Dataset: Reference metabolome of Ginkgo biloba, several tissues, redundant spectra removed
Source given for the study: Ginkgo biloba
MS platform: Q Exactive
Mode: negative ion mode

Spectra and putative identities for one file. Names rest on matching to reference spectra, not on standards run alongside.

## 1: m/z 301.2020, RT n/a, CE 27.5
59.0125 (1)
69.0331 (1)
72.9916 (5)
83.0488 (7)
93.0330 (1)
99.0802 (1)
108.0565 (1)
111.0438 (4)
219.1754 (2) = C15H23O-
225.1854 (2) = C14H25O2-
237.1857 (20) = C15H25O2-
238.1885 (1)
265.1806 (2) = C16H25O3-
301.2021 (100) = C16H29O5- precursor
Interpretation: Ion formula C16H29O5-; adduct and structure open.

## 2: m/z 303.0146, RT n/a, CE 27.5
109.0282 (37)
143.0491 (14)
153.0182 (34)
159.0441 (19)
185.0236 (11)
187.0393 (27) = C11H7O3-
203.0345 (19) = C11H7O4-
213.0186 (12)
215.0344 (47) = C12H7O4-
231.0294 (15) = C12H7O5-
257.0091 (13)
259.0248 (48) = C13H7O6-
285.0043 (20)
303.0149 (100) = C14H7O8- precursor
Interpretation: Ion formula C14H7O8-; adduct and structure open.

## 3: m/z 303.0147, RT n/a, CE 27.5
107.0490 (4)
125.0233 (3)
159.0439 (5)
185.0233 (3)
187.0392 (3)
203.0343 (19) = C11H7O4-
213.0183 (4)
230.0217 (8)
231.0294 (15) = C12H7O5-
258.0850 (2)
259.0248 (44) = C13H7O6-
259.0827 (2)
260.0279 (2)
303.0147 (100) = C14H7O8- precursor
Interpretation: Ion formula C14H7O8-; adduct and structure open.

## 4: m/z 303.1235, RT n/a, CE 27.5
172.0518 (5)
173.0601 (5) = C11H9O2-
184.0520 (3)
189.0548 (4)
200.0468 (7)
202.0626 (3)
203.0343 (4) = C11H7O4-
204.0420 (7)
217.0499 (7) = C12H9O4-
228.0424 (7) = C13H8O4-•
246.0535 (8) = C13H10O5-•
255.0672 (3) = C15H11O4-
285.1133 (7) = C17H17O4-
303.1237 (100) = C17H19O5- precursor
Interpretation: Ion formula C17H19O5-; adduct and structure open.

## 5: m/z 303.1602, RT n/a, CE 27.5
106.0409 (6)
119.0489 (15)
121.0282 (11)
133.0646 (4)
168.1385 (5)
203.1435 (7) = C14H19O-
231.1751 (100) = C16H23O-
232.1789 (6)
259.1703 (31) = C17H23O2-
303.1603 (100) = C18H23O4- precursor
Interpretation: Ion C18H23O4-, likely [M-H]- of C18H24O4; structure open.

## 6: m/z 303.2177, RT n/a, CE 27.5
59.0125 (2)
99.0804 (2)
113.0957 (2)
127.1116 (2)
129.0911 (1)
143.1070 (1) = C8H15O2-
155.1069 (2)
209.1899 (1)
227.2013 (2) = C14H27O2-
237.1859 (7) = C15H25O2-
239.2011 (1) = C15H27O2-
255.1971 (3) = C15H27O3-
257.2124 (15) = C15H29O3-
303.2178 (100) = C16H31O5- precursor
Interpretation: Ion formula C16H31O5-; adduct and structure open.

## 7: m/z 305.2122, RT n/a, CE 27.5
106.0410 (10)
121.0282 (12)
261.2224 (100) = C18H29O-
262.2259 (7)
305.2123 (56) = C19H29O3- precursor
Interpretation: Ion formula C19H29O3-; adduct and structure open.

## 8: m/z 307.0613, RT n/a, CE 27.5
205.0652 (2)
206.0731 (9) = C15H10O-•
207.0807 (4)
234.0682 (4)
235.0761 (59) = C16H11O2-
236.0795 (3)
279.0663 (58) = C17H11O4-
280.0697 (3)
307.0612 (100) = C18H11O5- precursor
Interpretation: Ion C18H11O5-, likely [M-H]- of C18H12O5; structure open.
Ranked candidates for C18H12O5 [M-H]-: 3-(1,3-benzodioxol-5-yl)-4-benzylfuran-2,5-dione, O=C1OC(=O)C(c2ccc3c(c2)OCO3)=C1Cc1ccccc1, p=0.26 | something else, p=0.74

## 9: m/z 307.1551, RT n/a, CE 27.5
59.0125 (5)
71.0124 (5)
106.0408 (3)
121.0281 (4)
217.1591 (9) = C15H21O-
219.1749 (10) = C15H23O-
245.1545 (77) = C16H21O2-
246.1581 (5)
263.1653 (21) = C16H23O3-
307.1552 (100) = C17H23O5- precursor
Interpretation: Ion C17H23O5-, likely [M-H]- of C17H24O5; structure open.

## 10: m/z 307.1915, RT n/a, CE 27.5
93.0331 (5)
107.0489 (15)
121.0282 (5)
127.1116 (3)
135.0803 (6)
163.0752 (5)
261.1862 (3)
263.2016 (100) = C17H27O2-
264.2050 (7)
307.1916 (94) = C18H27O4- precursor
Interpretation: Ion formula C18H27O4-; adduct and structure open.

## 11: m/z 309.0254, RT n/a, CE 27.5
93.0331 (12)
121.0282 (23)
135.0440 (20)
149.0232 (14)
159.0442 (35)
161.0232 (14)
163.0389 (15)
165.0184 (29)
175.0394 (11) = C10H7O3-
193.0136 (10) = C9H5O5-
203.0343 (61) = C11H7O4-
207.0293 (92) = C10H7O5-
247.0247 (84) = C12H7O6-
265.0354 (100) = C12H9O7-
Interpretation: Ion formula C13H9O9-; adduct and structure open.
Ranked candidates for C13H10O9 [M-H]-: O=C(O)CCc1c(O)c(O)c2c(c1O)C(=O)C(O)=C(O)C2=O, p=0.31 | O=C(O)CCc1c(O)c(O)c2c(c1O)C(=O)C(=O)C(O)=C2O, p=0.13 | something else, p=0.56

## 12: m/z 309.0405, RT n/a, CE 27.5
145.0285 (7)
181.0651 (7)
197.0601 (6)
208.0523 (7) = C14H8O2-•
209.0602 (18) = C14H9O2-
224.0475 (5)
225.0553 (10) = C14H9O3-
235.0396 (5)
237.0555 (28) = C15H9O3-
253.0505 (14) = C15H9O4-
263.0352 (5)
265.0505 (8) = C16H9O4-
281.0456 (68) = C16H9O5-
309.0406 (100) = C17H9O6- precursor
Interpretation: Ion formula C17H9O6-; adduct and structure open.

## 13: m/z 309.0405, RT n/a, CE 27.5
145.0284 (8)
163.0391 (6)
181.0650 (8)
208.0523 (9) = C14H8O2-•
209.0602 (20) = C14H9O2-
219.0446 (7)
225.0553 (8) = C14H9O3-
237.0555 (39) = C15H9O3-
253.0505 (11) = C15H9O4-
263.0352 (5)
264.0425 (5)
265.0507 (11) = C16H9O4-
281.0456 (59) = C16H9O5-
309.0406 (100) = C17H9O6- precursor
Interpretation: Ion formula C17H9O6-; adduct and structure open.

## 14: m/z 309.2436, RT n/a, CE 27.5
59.0124 (9)
81.0331 (10)
84.0203 (12)
96.9586 (9)
98.0359 (30)
99.0439 (15)
108.0203 (9)
237.2230 (11) = C16H29O-
249.2225 (14) = C17H29O-
263.2381 (29) = C18H31O-
267.2331 (36) = C17H31O2-
281.2485 (100) = C18H33O2-
291.1974 (28)
309.2437 (90) = C19H33O3- precursor
Interpretation: Ion formula C19H33O3-; adduct and structure open.

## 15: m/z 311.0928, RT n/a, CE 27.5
93.0332 (44)
133.0280 (12)
135.0439 (23)
159.0438 (13)
179.0344 (19) = C9H7O4-
202.0265 (17) = C11H6O4-•
203.0345 (28) = C11H7O4-
237.0550 (33) = C15H9O3-
251.0711 (36) = C16H11O3-
252.0788 (17) = C16H12O3-•
278.0586 (20) = C17H10O4-•
281.0456 (47) = C16H9O5-
296.0689 (42) = C17H12O5-•
311.0921 (100) = C18H15O5- precursor
Interpretation: Ion formula C18H15O5-; adduct and structure open.

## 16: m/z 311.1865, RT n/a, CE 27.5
137.0233 (5)
249.1858 (5) = C16H25O2-
267.1967 (100) = C16H27O3-
268.2004 (6)
275.1652 (8) = C17H23O3-
293.1761 (39) = C17H25O4-
311.1870 (41) = C17H27O5- precursor
Interpretation: Ion C17H27O5-, likely [M-H]- of C17H28O5; structure open.
Ranked candidates for C17H28O5 [M-H]-: 11-(2-hydroxy-3,4-dimethyl-5-oxofuran-2-yl)undecanoic acid, CC1=C(C)C(O)(CCCCCCCCCCC(=O)O)OC1=O, p=0.35 | something else, p=0.65

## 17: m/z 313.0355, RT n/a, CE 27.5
169.0651 (4)
185.0599 (8)
195.0444 (2) = C13H7O2-
197.0602 (4) = C13H9O2-
198.0316 (2)
211.0395 (6) = C13H7O3-
213.0552 (23) = C13H9O3-
223.0395 (3)
225.0553 (4) = C14H9O3-
226.0269 (3)
240.0425 (7) = C14H8O4-•
241.0503 (16) = C14H9O4-
269.0457 (24) = C15H9O5-
313.0355 (100) = C16H9O7- precursor
Interpretation: Ion C16H9O7-, likely [M-H]- of C16H10O7; structure open.

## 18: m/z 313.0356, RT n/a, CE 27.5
169.0649 (4)
185.0600 (7)
195.0444 (2) = C13H7O2-
197.0602 (3) = C13H9O2-
211.0395 (5) = C13H7O3-
213.0552 (23) = C13H9O3-
223.0397 (3)
224.0475 (2)
225.0552 (4) = C14H9O3-
226.0265 (3)
240.0426 (7) = C14H8O4-•
241.0503 (16) = C14H9O4-
269.0457 (24) = C15H9O5-
313.0355 (100) = C16H9O7- precursor
Interpretation: Ion C16H9O7-, likely [M-H]- of C16H10O7; structure open.

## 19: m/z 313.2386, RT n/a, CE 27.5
59.0125 (7)
101.0232 (1)
111.0802 (1)
113.0958 (1)
121.0282 (1)
153.1271 (1)
157.0861 (9)
169.1223 (1)
253.0926 (2)
277.2177 (2) = C18H29O2-
295.2278 (16) = C18H31O3-
296.2315 (1)
311.2225 (1)
313.2387 (100) = C18H33O4- precursor
Interpretation: Ion C18H33O4-, likely [M-H]- of C18H34O4; structure open.

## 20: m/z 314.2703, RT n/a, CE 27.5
59.0124 (12)
72.0076 (9)
243.1389 (4)
248.2378 (11) = C17H30N-
253.2175 (20) = C16H29O2-
255.2334 (6) = C16H31O2-
264.2339 (7) = C17H30NO-
278.2490 (77) = C18H32NO-
279.2535 (5)
282.2438 (35) = C17H32NO2-
284.2597 (32) = C17H34NO2-
296.2588 (11)
300.0283 (9)
314.2704 (100) = C18H36NO3- precursor
Interpretation: Ion formula C18H36NO3-; adduct and structure open.

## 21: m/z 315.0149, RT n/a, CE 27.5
143.0491 (3)
171.0442 (7)
199.0394 (10) = C12H7O3-
215.0345 (19) = C12H7O4-
227.0345 (5) = C13H7O4-
242.0219 (5)
243.0297 (19) = C13H7O5-
271.0250 (100)
272.0282 (6)
315.0151 (9) = C15H7O8- precursor
Interpretation: Ion C15H7O8-, likely [M-H]- of C15H8O8; structure open.

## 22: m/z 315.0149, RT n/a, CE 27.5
143.0491 (3)
171.0442 (7)
199.0394 (10) = C12H7O3-
215.0345 (19) = C12H7O4-
227.0345 (5) = C13H7O4-
242.0219 (5)
243.0297 (19) = C13H7O5-
271.0250 (100)
272.0282 (6)
315.0151 (9) = C15H7O8- precursor
Interpretation: Ion C15H7O8-, likely [M-H]- of C15H8O8; structure open.

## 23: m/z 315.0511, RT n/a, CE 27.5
63.0225 (5)
83.0124 (5)
107.0125 (10)
148.0154 (5)
151.0026 (17)
164.0105 (5)
255.0294 (4)
269.1912 (3)
271.0245 (5)
283.0256 (3)
297.1853 (4)
300.0276 (74) = C15H8O7-•
301.0307 (5)
315.0512 (100) = C16H11O7- precursor
Interpretation: Neutral formula C16H12O7 ([M-H]-); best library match Isorhamnetin, SMILES COc1cc(-c2oc3cc(O)cc(O)c3c(=O)c2O)ccc1O. Alternative with the same formula: Tamarixetin (COc1ccc(-c2oc3cc(O)cc(O)c3c(=O)c2O)cc1O).

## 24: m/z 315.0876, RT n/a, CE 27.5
109.0281 (30)
121.0282 (9)
135.0440 (14)
147.0440 (10)
153.0182 (37)
161.0234 (30)
179.0341 (10)
185.0601 (12) = C12H9O2-
213.0552 (33) = C13H9O3-
224.0474 (15) = C14H8O3-•
241.0504 (87) = C14H9O4-
256.0739 (27) = C15H12O4-•
300.0634 (35) = C16H12O6-•
315.0873 (100) = C17H15O6- precursor
Interpretation: Ion formula C17H15O6-; adduct and structure open.

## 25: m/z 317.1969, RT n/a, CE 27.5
59.0124 (22)
113.0957 (3)
237.1858 (3)
239.1649 (3) = C14H23O3-
255.1965 (25) = C15H27O3-
257.1206 (3)
257.1758 (81) = C14H25O4-
258.1797 (5)
299.1863 (9) = C16H27O5-
317.1970 (100) = C16H29O6- precursor
Interpretation: Ion formula C16H29O6-; adduct and structure open.

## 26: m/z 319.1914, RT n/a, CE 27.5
106.0410 (10)
119.0490 (4)
121.0282 (10)
247.2067 (17) = C17H27O-
273.1866 (5) = C18H25O2-
275.2021 (100) = C18H27O2-
275.2372 (13)
276.2054 (7)
319.1920 (93) = C19H27O4- precursor
Interpretation: Ion formula C19H27O4-; adduct and structure open.

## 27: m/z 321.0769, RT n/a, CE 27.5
193.0651 (5)
206.0732 (2)
221.0604 (17) = C15H9O2-
222.0673 (4)
249.0557 (6) = C16H9O3-
250.0634 (56) = C16H10O3-•
251.0670 (3)
277.0509 (2)
278.0583 (47) = C17H10O4-•
279.0621 (3)
293.0820 (11) = C18H13O4-
306.0534 (46) = C18H10O5-•
307.0566 (3)
321.0768 (100) = C19H13O5- precursor
Interpretation: Ion C19H13O5-, likely [M-H]- of C19H14O5; structure open.
Ranked candidates for C19H14O5 [M-H]-: COC1=C(c2ccc(O)cc2)C(=O)C(O)=C(c2ccccc2)C1=O (in silico), p=0.12 | COC1=C(c2ccccc2)C(=O)C(O)=C(c2ccc(O)cc2)C1=O (in silico), p=0.06 | COc1ccc(C=C2OC(=O)C(=O)C(c3ccccc3)=C2O)cc1, p=0.05 | something else, p=0.77

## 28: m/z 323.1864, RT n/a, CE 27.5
59.0124 (7)
71.0122 (2)
95.0487 (2)
107.0490 (6)
135.0804 (3)
163.0752 (3)
171.1026 (3) = C9H15O3-
191.1072 (3) = C12H15O2-
261.1857 (5) = C17H25O2-
277.1802 (17)
279.1967 (39) = C17H27O3-
280.2008 (3)
305.1752 (5) = C18H25O4-
323.1859 (100) = C18H27O5- precursor
Interpretation: Ion formula C18H27O5-; adduct and structure open.

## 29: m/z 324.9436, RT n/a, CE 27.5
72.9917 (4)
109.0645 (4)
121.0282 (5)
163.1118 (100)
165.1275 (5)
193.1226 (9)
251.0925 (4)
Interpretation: Unassigned.

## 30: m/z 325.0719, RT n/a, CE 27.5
59.0124 (8)
163.1118 (23)
211.0396 (4) = C13H7O3-
223.0396 (3)
239.0347 (69)
240.0379 (3)
254.0580 (6)
267.0300 (56)
282.0534 (15) = C16H10O5-•
295.0247 (24)
310.0484 (100) = C17H10O6-•
311.0520 (6)
325.0718 (79) = C18H13O6- precursor
Interpretation: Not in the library, but it fragments like Retusin 7-methyl ether (COc1ccc(-c2coc3c(O)c(OC)ccc3c2=O)cc1) offset by +27.9949 = +CO. Likely C18H14O6, observed as [M-H]-. The scaffold is a hypothesis.
